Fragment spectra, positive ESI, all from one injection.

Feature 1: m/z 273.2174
273.2174; 28 [precursor] / 257.1028; 5 / 256.1915; 4 [C14H26NO3+ (NH3 lost)] / 255.2070; 5 [C14H27N2O2+ (H2O lost)] / 239.0914; 17 /
221.0812; 12 / 203.0712; 4 / 193.0865; 8 / 172.0607; 7 / 159.1127; 14 [C7H15N2O2+ (C7H14O lost)] /
142.0866; 40 [C7H12NO2+ (C7H17NO lost)] / 116.0710; 6 [C5H10NO2+ (C9H19NO lost)] / 111.0444; 6 [C6H7O2+ (C8H22N2O lost)] / 103.1231; 12 [C5H15N2+ (C9H14O3 lost)] / 100.0759; 4 [C5H10NO+ (C9H19NO2 lost)] /
98.0965; 11 [C6H12N+ (C8H17NO3 lost)] / 95.0493; 5 [C6H7O+ (C8H22N2O2 lost)] / 87.0999; 7 / 87.0442; 16 [C4H7O2+ (C10H22N2O lost)] / 86.0965; 100 [C5H12N+ (C9H17NO3 lost)] /
84.0809; 41 [C5H10N+ (C9H19NO3 lost)] / 70.0656; 5 [C4H8N+]
What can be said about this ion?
C14H29N2O3+; most likely C14H28N2O3 as [M+H]+. No structure assigned. It comes off at 1.2 min.

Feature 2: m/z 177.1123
172.9525; 10 / 160.0755; 8 / 149.0598; 7 / 146.9617; 6 / 143.0706; 9 [C7H11O3+ (CH6O lost)] /
142.0947; 7 / 141.0914; 79 [C8H13O2+ (2 H2O lost)] / 141.0550; 41 / 131.9747; 6 / 128.9510; 17 /
127.0394; 9 / 123.0806; 14 [C8H11O+ (3 H2O lost)] / 117.0548; 19 [C5H9O3+ (C3H8O lost)] / 113.0599; 21 [C6H9O2+ (C2H8O2 lost)] / 109.0286; 21 /
99.0441; 8 [C5H7O2+ (C3H10O2 lost)] / 98.0682; 6 / 97.0649; 100 [C6H9O+ (C2H8O3 lost)] / 95.0856; 12 [C7H11+ (CH6O4 lost)] / 85.0285; 6 [C4H5O2+ (C4H12O2 lost)] /
81.0701; 9 [C6H9+ (C2H8O4 lost)] / 73.0287; 6 [C3H5O2+ (C5H12O2 lost)]
Annotation?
C8H17O4+; most likely C8H16O4 as [M+H]+. No structure assigned. It comes off at 0.9 min.

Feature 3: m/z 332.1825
317.1132; 12 / 285.1812; 14 / 215.1027; 14 [C9H15N2O4+ (C5H11NO2 lost)] / 203.1030; 26 [C8H15N2O4+ (C6H11NO2 lost)] / 201.0872; 28 [C8H13N2O4+ (C6H13NO2 lost)] /
187.1082; 71 [C8H15N2O3+ (C6H11NO3 lost)] / 183.0767; 14 [C8H11N2O3+ (C6H15NO3 lost)] / 175.1081; 23 [C7H15N2O3+ (C7H11NO3 lost)] / 173.0922; 56 [C7H13N2O3+ (C7H13NO3 lost)] / 159.0918; 23 [C10H11N2+ (C4H15NO6 lost)] /
157.0972; 15 [C7H13N2O2+ (C7H13NO4 lost)] / 155.0817; 38 [C7H11N2O2+ (C7H15NO4 lost)] / 149.0598; 67 [C9H9O2+ (C5H17N3O4 lost)] / 132.1023; 68 [C6H14NO2+] / 130.0866; 34 [C6H12NO2+] /
102.0551; 23 [C4H8NO2+] / 88.0758; 11 [C4H10NO+] / 86.0965; 100 [C5H12N+] / 84.0809; 13 [C5H10N+] / 84.0445; 13 [C4H6NO+] /
72.0811; 35 [C4H10N+] / 70.0654; 10 [C4H8N+]
Annotation?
C14H26N3O6+; most likely C14H25N3O6 as [M+H]+. No structure assigned. It comes off at 1.1 min.

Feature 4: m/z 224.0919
207.1382; 9 / 182.0815; 25 [C9H12NO3+ (C2H2O lost)] / 165.0741; 11 / 164.0706; 100 [C9H10NO2+ (C2H4O2 lost)] / 161.1325; 5 /
149.0963; 11 [C10H13O+ (CHNO3 lost)] / 123.0806; 13 [C8H11O+ (C3H3NO3 lost)] / 122.0602; 17 [C7H8NO+ (C4H6O3 lost)] / 121.1014; 8 [C9H13+ (C2HNO4 lost)] / 119.0858; 7 [C9H11+ (C2H3NO4 lost)] /
107.0856; 6 [C8H11+ (C3H3NO4 lost)] / 99.0441; 8 [C5H7O2+ (C6H7NO2 lost)] / 95.0855; 17 [C7H11+ (C4H3NO4 lost)]
Best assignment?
C11H14NO4+; most likely C11H13NO4 as [M+H]+. No structure assigned. It comes off at 2.3 min.

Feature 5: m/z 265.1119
166.0865; 22 / 149.0824; 6 [C7H9N4+ (C5H8OS lost)] / 144.0481; 26 [C6H10NOS+ (C6H7N3 lost)] / 123.0749; 7 / 122.0715; 100 [C6H8N3+ (C6H9NOS lost)] /
120.0810; 4 [C8H10N+ (C4H7N3OS lost)] / 113.9639; 4 / 101.0599; 12 / 55.0547; 7 [C4H7+]
Annotation?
The ion is C12H17N4OS+. It comes off at 1.3 min.

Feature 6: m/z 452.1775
237.0737; 5 / 112.0476; 5 / 111.0442; 100 [C6H7O2+] / 109.0286; 6 [C6H5O2+] / 95.0492; 11 [C6H7O+] /
83.0493; 14 [C5H7O+]
Identity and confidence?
C18H30NO12+; most likely C18H26O12 as [M+NH4]+. No structure assigned. It comes off at 1.4 min.

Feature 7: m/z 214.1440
214.1440; 12 [precursor] / 197.1177; 24 [C11H17O3+ (NH3 lost)] / 197.0815; 13 / 179.0705; 14 / 169.0863; 9 [C9H13O3+ (C2H7N lost)] /
155.0704; 100 [C8H11O3+ (C3H9N lost)] / 151.1119; 9 [C10H15O+ (CH5NO2 lost)] / 151.0756; 17 [C9H11O2+ (C2H9NO lost)] / 137.0965; 40 [C9H13O+ (C2H7NO2 lost)] / 137.0601; 20 [C8H9O2+ (C3H11NO lost)] /
125.0600; 11 [C7H9O2+ (C4H11NO lost)] / 124.0759; 8 / 123.0806; 22 [C8H11O+ (C3H9NO2 lost)] / 109.0650; 27 [C7H9O+ (C4H11NO2 lost)] / 107.0856; 9 [C8H11+ (C3H9NO3 lost)] /
99.0440; 9 [C5H7O2+ (C6H13NO lost)] / 98.0602; 9 / 95.0855; 14 [C7H11+ (C4H9NO3 lost)] / 95.0491; 19 [C6H7O+ (C5H13NO2 lost)] / 93.0699; 9 [C7H9+ (C4H11NO3 lost)] /
81.0700; 13 [C6H9+ (C5H11NO3 lost)] / 69.0338; 8 [C4H5O+ (C7H15NO2 lost)]
Best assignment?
The ion is C11H20NO3+. May be an in-source fragment. It comes off at 1.2 min.

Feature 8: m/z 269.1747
269.1745; 100 [precursor] / 251.1761; 39 / 251.1644; 43 [C15H23O3+ (H2O lost)] / 233.1537; 79 [C15H21O2+ (2 H2O lost)] / 215.1430; 40 [C15H19O+ (3 H2O lost)] /
191.1433; 43 [C13H19O+ (C2H6O3 lost)] / 179.1068; 51 [C11H15O2+ (C4H10O2 lost)] / 175.1119; 33 [C12H15O+ (C3H10O3 lost)] / 173.1328; 38 [C13H17+ (C2H8O4 lost)] / 164.0706; 50 /
151.1118; 37 [C10H15O+ (C5H10O3 lost)] / 147.1171; 31 [C11H15+ (C4H10O4 lost)] / 135.0807; 55 [C9H11O+ (C6H14O3 lost)] / 133.1015; 47 [C10H13+ (C5H12O4 lost)] / 123.0806; 36 [C8H11O+ (C7H14O3 lost)] /
109.0650; 37 [C7H9O+ (C8H16O3 lost)] / 107.0856; 42 [C8H11+ (C7H14O4 lost)] / 99.0441; 38 [C5H7O2+ (C10H18O2 lost)] / 95.0856; 47 [C7H11+ (C8H14O4 lost)] / 95.0492; 36 [C6H7O+ (C9H18O3 lost)] /
93.0699; 43 [C7H9+ (C8H16O4 lost)] / 81.0700; 49 [C6H9+ (C9H16O4 lost)]
Annotation?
C15H25O4+; most likely C15H24O4 as [M+H]+. No structure assigned. It comes off at 2.3 min.
Structure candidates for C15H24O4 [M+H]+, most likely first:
Deoxydihydro-artemisinin, CC1CCC2C(C)C(O)OC3OC4(C)CCC1C32O4 10%
CC1CCC2C(C)COC3OC4(C)CCC1C32OO4 3%
something else 87%

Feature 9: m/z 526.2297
347.1492; 6 [C19H23O6+ (C6H13NO5 lost)] / 312.1312; 9 / 311.1279; 44 / 293.1173; 19 / 275.1067; 19 [C19H15O2+] /
269.1173; 8 [C17H17O3+] / 265.1223; 4 [C18H17O2+] / 257.0965; 6 [C19H13O+] / 254.0894; 5 / 253.0860; 28 [C16H13O3+] /
251.1068; 12 [C17H15O2+] / 225.0912; 13 [C15H13O2+] / 212.0791; 15 / 211.0757; 100 [C14H11O2+]
Identity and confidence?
C25H36NO11+; most likely C25H32O11 as [M+NH4]+. No structure assigned. It comes off at 2.3 min.

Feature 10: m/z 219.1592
183.1384; 98 [C11H19O2+ (2 H2O lost)] / 183.1018; 41 / 165.1277; 27 [C11H17O+ (3 H2O lost)] / 165.0911; 21 / 153.1274; 19 [C10H17O+ (CH6O3 lost)] /
147.1172; 22 [C11H15+ (H8O4 lost)] / 137.1329; 35 [C10H17+ (CH6O4 lost)] / 123.0807; 16 [C8H11O+ (C3H12O3 lost)] / 121.1014; 14 [C9H13+ (C2H10O4 lost)] / 111.0806; 20 [C7H11O+ (C4H12O3 lost)] /
107.0857; 14 [C8H11+ (C3H12O4 lost)] / 105.0700; 15 [C8H9+ (C3H14O4 lost)] / 99.0805; 85 [C6H11O+ (C5H12O3 lost)] / 99.0441; 17 [C5H7O2+ (C6H16O2 lost)] / 97.0649; 100 [C6H9O+ (C5H14O3 lost)] /
95.0856; 65 [C7H11+ (C4H12O4 lost)] / 95.0492; 12 [C6H7O+ (C5H16O3 lost)] / 93.0699; 51 [C7H9+ (C4H14O4 lost)] / 85.0649; 22 [C5H9O+ (C6H14O3 lost)] / 81.0700; 26 [C6H9+ (C5H14O4 lost)] /
73.0651; 84 [C4H9O+ (C7H14O3 lost)] / 71.0494; 62 [C4H7O+ (C7H16O3 lost)]
Identity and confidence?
C11H23O4+; most likely C11H22O4 as [M+H]+. No structure assigned. It comes off at 2.3 min.

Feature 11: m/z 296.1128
296.1130; 100 [precursor] / 252.1231; 5 [C13H18NO4+ (CO2 lost)] / 250.1440; 5 / 250.1074; 7 [C13H16NO4+ (CH2O2 lost)] / 220.0968; 4 [C12H14NO3+ (C2H4O3 lost)] /
196.0974; 18 [C10H14NO3+ (C4H4O3 lost)] / 182.0813; 5 [C9H12NO3+ (C5H6O3 lost)] / 180.1021; 7 [C10H14NO2+ (C4H4O4 lost)] / 178.0865; 4 [C10H12NO2+ (C4H6O4 lost)] / 166.0864; 13 [C9H12NO2+ (C5H6O4 lost)] /
148.0759; 3 [C9H10NO+ (C5H8O5 lost)] / 137.0461; 4 / 120.0809; 4 [C8H10N+ (C6H8O6 lost)] / 101.0598; 9 [C5H9O2+ (C9H9NO4 lost)] / 95.0855; 3 [C7H11+] /
87.0999; 4 / 87.0440; 5 [C4H7O2+] / 86.0965; 31 [C5H12N+] / 85.0649; 4 [C5H9O+] / 81.0699; 4 [C6H9+] /
69.0702; 5 [C5H9+] / 55.0547; 7 [C4H7+]
Annotation?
C14H18NO6+; most likely C14H17NO6 as [M+H]+. No structure assigned. It comes off at 1.1 min.

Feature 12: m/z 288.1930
180.9950; 4 / 157.0973; 20 / 143.1183; 10 [C7H15N2O+ (C6H11NO3 lost)] / 132.1023; 15 [C6H14NO2+ (C7H12N2O2 lost)] / 130.1059; 7 /
129.1026; 100 [C6H13N2O+ (C7H13NO3 lost)] / 86.0966; 20 [C5H12N+] / 72.0811; 31 [C4H10N+]
What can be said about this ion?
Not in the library, but it fragments like ValylIsoleucine (CCC(C)C(NC(=O)C(N)C(C)C)C(=O)O) offset by +57.0215 = +C2H3NO. (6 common, 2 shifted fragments) That gives C13H25N3O4 ([M+H]+). Treat the relationship as a lead only. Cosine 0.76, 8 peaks. It comes off at 2.2 min.

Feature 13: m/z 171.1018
171.1017; 18 [precursor] / 153.0912; 23 [C9H13O2+ (H2O lost)] / 127.0757; 5 [C7H11O2+ (C2H4O lost)] / 125.0964; 7 [C8H13O+ (CH2O2 lost)] / 112.0839; 8 /
111.0806; 100 [C7H11O+ (C2H4O2 lost)] / 109.0650; 4 [C7H9O+ (C2H6O2 lost)] / 107.0856; 9 [C8H11+ (CH2O2 + H2O lost)] / 93.0699; 6 [C7H9+ (C2H6O3 lost)] / 85.0649; 8 [C5H9O+ (C4H6O2 lost)] /
83.0857; 4 [C6H11+ (C3H4O3 lost)] / 81.0701; 5 [C6H9+ (C3H6O3 lost)] / 71.0495; 4 [C4H7O+ (C5H8O2 lost)] / 55.0548; 5 [C4H7+ (C5H8O3 lost)]
Best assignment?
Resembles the [M+H]+ spectrum of 6-[(2Z)-pent-2-en-1-yl]oxan-2-one (CCC=CCC1CCCC(=O)O1, m/z 169.1223); the precursor differs by +O -CH2. (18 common, 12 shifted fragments) Likely C9H14O3, observed as [M+H]+. The formula is firmer than the structure. It comes off at 0.7 min.

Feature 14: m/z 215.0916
197.0814; 7 [C10H13O4+ (H2O lost)] / 181.0861; 6 / 179.0705; 5 [C10H11O3+ (2 H2O lost)] / 156.0737; 9 / 155.0704; 100 [C8H11O3+ (C2H4O2 lost)] /
151.0755; 7 [C9H11O2+ (CH2O2 + H2O lost)] / 137.0601; 13 [C8H9O2+ (C2H6O3 lost)] / 133.0651; 5 [C9H9O+ (CH6O4 lost)] / 125.0600; 5 [C7H9O2+ (C3H6O3 lost)] / 123.0806; 4 [C8H11O+ (C2H4O4 lost)] /
109.0650; 18 [C7H9O+ (C3H6O4 lost)] / 81.0700; 5 [C6H9+ (C4H6O5 lost)]
What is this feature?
The ion is C10H15O5+. It comes off at 1.5 min.

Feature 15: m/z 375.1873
375.1885; 21 [precursor] / 261.0538; 14 / 245.0768; 50 [C9H13N2O6+ (C6H14N2O lost)] / 244.0931; 19 [C9H14N3O5+ (C6H13NO2 lost)] / 227.0662; 17 [C9H11N2O5+ (C6H16N2O2 lost)] /
226.0822; 11 [C9H12N3O4+ (C6H15NO3 lost)] / 217.0818; 56 [C8H13N2O5+ (C7H14N2O2 lost)] / 216.0979; 23 [C8H14N3O4+ (C7H13NO3 lost)] / 199.0718; 35 [C8H11N2O4+ (C7H16N2O3 lost)] / 197.1288; 12 [C10H17N2O2+ (C5H10N2O5 lost)] /
188.0711; 13 [C11H10NO2+ (C4H17N3O5 lost)] / 181.0612; 50 [C8H9N2O3+ (C7H18N2O4 lost)] / 132.1022; 65 [C6H14NO2+] / 116.0708; 21 [C5H10NO2+] / 102.0551; 43 [C4H8NO2+] /
88.0393; 19 [C3H6NO2+] / 87.0554; 13 [C3H7N2O+] / 86.0965; 100 [C5H12N+] / 84.0809; 21 [C5H10N+] / 84.0445; 38 [C4H6NO+] /
72.0811; 11 [C4H10N+] / 70.0654; 10 [C4H8N+]
Which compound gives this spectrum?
C15H27N4O7+; most likely C15H26N4O7 as [M+H]+. No structure assigned. It comes off at 1.0 min.
Structure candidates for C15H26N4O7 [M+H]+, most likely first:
Asn-Glu-Ile, CCC(C)C(NC(=O)C(CCC(=O)O)NC(=O)C(N)CC(N)=O)C(=O)O 9%
Asn-Glu-Leu, CC(C)CC(NC(=O)C(CCC(=O)O)NC(=O)C(N)CC(N)=O)C(=O)O 6%
something else 85%

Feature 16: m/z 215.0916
197.0813; 5 [C10H13O4+ (H2O lost)] / 181.0862; 10 / 169.0861; 5 [C9H13O3+ (CH2O2 lost)] / 158.1176; 9 / 156.0737; 9 /
155.0704; 100 [C8H11O3+ (C2H4O2 lost)] / 153.0913; 4 [C9H13O2+ (CH2O3 lost)] / 151.0756; 7 [C9H11O2+ (CH2O2 + H2O lost)] / 141.0550; 18 [C7H9O3+ (C3H6O2 lost)] / 139.0758; 4 [C8H11O2+ (C2H4O3 lost)] /
137.0601; 10 [C8H9O2+ (C2H6O3 lost)] / 125.0601; 4 [C7H9O2+ (C3H6O3 lost)] / 123.0807; 7 [C8H11O+ (C2H4O4 lost)] / 109.0650; 16 [C7H9O+ (C3H6O4 lost)] / 99.0441; 8 [C5H7O2+ (C5H8O3 lost)] /
95.0856; 4 [C7H11+ (C3H4O5 lost)] / 95.0492; 8 [C6H7O+ (C4H8O4 lost)] / 81.0701; 7 [C6H9+ (C4H6O5 lost)]
Identity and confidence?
C10H15O5+; most likely C10H14O5 as [M+H]+. No structure assigned. It comes off at 1.8 min.

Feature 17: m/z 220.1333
220.1333; 100 [precursor] / 203.0918; 9 / 192.0659; 6 / 185.0812; 15 / 176.0712; 5 [C10H10NO2+ (C3H8 lost)] /
175.0869; 10 / 167.1068; 7 [C10H15O2+ (C3H3N lost)] / 167.0703; 5 / 157.0859; 5 / 141.0549; 6 /
139.0757; 9 [C8H11O2+ (C5H7N lost)] / 137.0461; 5 / 129.0548; 7 / 121.0844; 5 / 121.0650; 7 [C8H9O+ (C5H9NO lost)] /
120.0810; 61 [C8H10N+ (C5H8O2 lost)] / 111.0442; 8 [C6H7O2+ (C7H11N lost)] / 101.0598; 26 [C5H9O2+ (C8H9N lost)] / 87.0441; 7 [C4H7O2+ (C9H11N lost)] / 85.0649; 7 [C5H9O+ (C8H9NO lost)] /
83.0493; 7 [C5H7O+ (C8H11NO lost)] / 55.0547; 12 [C4H7+ (C9H11NO2 lost)]
Identity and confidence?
The ion is C13H18NO2+. It comes off at 1.1 min.

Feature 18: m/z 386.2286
386.2287; 100 [precursor] / 380.8361; 3 / 341.2268; 7 / 340.2233; 28 [C17H30N3O4+ (CH2O2 lost)] / 254.1502; 5 [C12H20N3O3+ (C6H12O3 lost)] /
157.0802; 3 / 156.0769; 26 [C6H10N3O2+] / 133.0861; 4 [C6H13O3+] / 129.1028; 3 [C6H13N2O+] / 116.0710; 5 [C5H10NO2+] /
113.0711; 5 [C5H9N2O+] / 112.0871; 6 [C5H10N3+] / 110.0715; 59 [C5H8N3+] / 95.0605; 8 [C5H7N2+] / 89.0598; 7 [C4H9O2+] /
87.0441; 5 [C4H7O2+] / 86.0965; 7 [C5H12N+] / 84.0810; 6 [C5H10N+] / 83.0606; 4 [C4H7N2+] / 72.0811; 7 [C4H10N+] /
70.0655; 6 [C4H8N+] / 55.0547; 3 [C4H7+]
Best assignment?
Best ion formula, uncertain: C18H32N3O6+. It comes off at 1.9 min.

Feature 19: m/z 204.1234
187.0969; 31 [C9H15O4+ (NH3 lost)] / 178.0501; 5 / 170.0894; 8 / 169.0860; 81 [C9H13O3+ (H2O + NH3 lost)] / 151.0755; 13 [C9H11O2+ (2 H2O + NH3 lost)] /
142.0946; 9 / 141.0914; 100 [C8H13O2+ (CH5NO2 lost)] / 127.0756; 27 [C7H11O2+ (C2H7NO2 lost)] / 125.0965; 4 [C8H13O+ (CH5NO3 lost)] / 123.0806; 17 /
109.0650; 41 / 99.0805; 20 / 97.0649; 6 / 95.0856; 8 / 81.0700; 36 [C6H9+ (C3H9NO4 lost)]
Identity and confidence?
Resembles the [M+NH4]+ spectrum of gamma-Octanolactone (CCCCC1CCC(=O)O1, m/z 160.1332); the precursor differs by +CO2. (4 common, 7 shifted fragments) So [M+NH4]+ of C9H14O4. The formula is firmer than the structure. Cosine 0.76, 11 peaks. It comes off at 0.9 min.

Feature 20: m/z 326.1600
326.1598; 100 [precursor] / 281.1581; 4 / 280.1544; 27 [C15H22NO4+ (CH2O2 lost)] / 197.1008; 6 / 196.0974; 50 [C10H14NO3+ (C6H10O3 lost)] /
179.0894; 2 / 178.0865; 22 [C10H12NO2+ (C6H12O4 lost)] / 164.0706; 4 [C9H10NO2+ (C7H14O4 lost)] / 146.0604; 4 [C9H8NO+ (C7H16O5 lost)] / 133.0863; 2 [C6H13O3+ (C10H11NO3 lost)] /
127.0393; 2 [C6H7O3+ (C10H17NO3 lost)] / 89.0597; 4 [C4H9O2+] / 85.0649; 10 [C5H9O+] / 85.0285; 17 [C4H5O2+] / 70.0655; 2 [C4H8N+] /
67.0546; 4 [C5H7+]
Best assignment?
C16H24NO6+; most likely C16H23NO6 as [M+H]+. No structure assigned. It comes off at 0.8 min.

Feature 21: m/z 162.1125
139.9825; 6 / 128.0789; 8 / 127.0756; 100 [C7H11O2+ (H2O + NH3 lost)] / 109.0649; 4 [C7H9O+ (2 H2O + NH3 lost)] / 99.0804; 6 [C6H11O+ (CH5NO2 lost)] /
85.0285; 15 [C4H5O2+ (C3H11NO lost)] / 81.0700; 15 [C6H9+ (CH7NO3 lost)]
What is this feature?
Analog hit: gamma-Octanolactone | CCCCC1CCC(=O)O1 | [M+NH4]+ | delta +1.9793 | +O -CH2. (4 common, 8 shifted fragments) Likely C7H12O3, observed as [M+NH4]+. The link is tentative. It comes off at 0.6 min.

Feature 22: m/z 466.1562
328.6920; 8 / 205.0975; 17 / 188.0711; 66 [C11H10NO2+] / 155.0340; 81 [C7H7O4+] / 150.0763; 16 [C5H12NO4+] /
146.0603; 11 / 145.0500; 11 [C6H9O4+] / 137.0238; 21 [C7H5O3+] / 133.0498; 68 [C5H9O4+] / 127.0392; 23 [C6H7O3+] /
125.0235; 53 [C6H5O3+] / 116.0706; 15 / 115.0391; 100 [C5H7O3+] / 109.0287; 10 [C6H5O2+] / 97.0285; 85 [C5H5O2+] /
87.0441; 58 [C4H7O2+] / 86.0600; 7 / 85.0286; 48 [C4H5O2+] / 81.0337; 7 [C5H5O+] / 72.0811; 7 /
69.0338; 60 [C4H5O+] / 57.0339; 12 [C3H5O+]
What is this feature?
The ion is C18H28NO13+. It comes off at 1.0 min.

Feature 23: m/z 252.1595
252.1595; 100 [precursor] / 207.1577; 5 / 206.1543; 33 [C13H20NO+ (CH2O2 lost)] / 166.0863; 8 [C9H12NO2+ (C5H10O lost)] / 148.1123; 4 [C10H14N+ (C4H8O3 lost)] /
140.0345; 4 [C6H6NO3+ (C8H16 lost)] / 137.0462; 1 / 123.1000; 2 / 122.0966; 18 [C8H12N+ (C6H10O3 lost)] / 87.0435; 6 [C4H7O2+ (C10H15NO lost)] /
85.0643; 5 [C5H9O+ (C9H13NO2 lost)] / 84.0803; 2 [C5H10N+ (C9H12O3 lost)] / 67.0540; 1 [C5H7+ (C9H15NO3 lost)]
Annotation?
The ion is C14H22NO3+. It comes off at 0.8 min.

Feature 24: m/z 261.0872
227.1278; 5 / 227.0914; 7 / 225.1123; 6 / 209.1176; 8 / 207.1018; 6 /
189.0744; 13 / 188.0710; 100 [C11H10NO2+ (C2H3NO2 lost)] / 181.1226; 8 / 179.1070; 5 / 171.0635; 6 /
170.0602; 54 [C11H8NO+ (C2H5NO3 lost)] / 151.0755; 5 [C9H11O2+ (C4H2N2O2 lost)] / 146.0451; 13 [C5H8NO4+ (C8H5N lost)] / 145.0763; 33 [C9H9N2+ (C4H4O4 lost)] / 123.0807; 7 /
120.0810; 20 [C8H10N+ (C5H3NO4 lost)] / 116.0708; 31 / 100.0393; 7 [C4H6NO2+ (C9H7NO2 lost)] / 99.0441; 5 [C5H7O2+ (C8H6N2O2 lost)] / 86.0965; 6 /
74.0239; 6 [C2H4NO2+ (C11H9NO2 lost)] / 70.0654; 5 [C4H8N+ (C9H5NO4 lost)]
Best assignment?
C13H13N2O4+; most likely C13H12N2O4 as [M+H]+. No structure assigned. It comes off at 2.1 min.
Structure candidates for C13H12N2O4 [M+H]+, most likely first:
O=C(O)C1Cc2c([nH]c3ccccc23)C(C(=O)O)N1 49%
something else 51%

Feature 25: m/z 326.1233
326.1235; 100 [precursor] / 310.1283; 5 / 292.1183; 3 / 280.1545; 6 / 264.1230; 3 [C14H18NO4+ (CH2O3 lost)] /
244.0971; 3 [C14H14NO3+ (CH6O4 lost)] / 197.1010; 6 / 196.0974; 50 [C10H14NO3+ (C5H6O4 lost)] / 179.0897; 3 / 178.0865; 34 [C10H12NO2+ (C5H8O5 lost)] /
164.0704; 4 [C9H10NO2+ (C6H10O5 lost)] / 146.0603; 6 [C9H8NO+ (C6H12O6 lost)] / 133.0863; 3 [C6H13O3+ (C9H7NO4 lost)] / 132.0811; 3 [C9H10N+ (C6H10O7 lost)] / 131.0342; 3 [C5H7O4+ (C10H13NO3 lost)] /
127.0391; 3 [C6H7O3+ (C9H13NO4 lost)] / 116.0708; 5 [C5H10NO2+] / 89.0598; 7 [C4H9O2+] / 85.0649; 3 [C5H9O+] / 85.0285; 35 [C4H5O2+] /
84.0809; 3 [C5H10N+] / 70.0655; 5 [C4H8N+]
What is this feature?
Best ion formula, uncertain: C15H20NO7+. It comes off at 0.7 min.

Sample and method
Source: Homo sapiens
MS platform: Q Exactive
Study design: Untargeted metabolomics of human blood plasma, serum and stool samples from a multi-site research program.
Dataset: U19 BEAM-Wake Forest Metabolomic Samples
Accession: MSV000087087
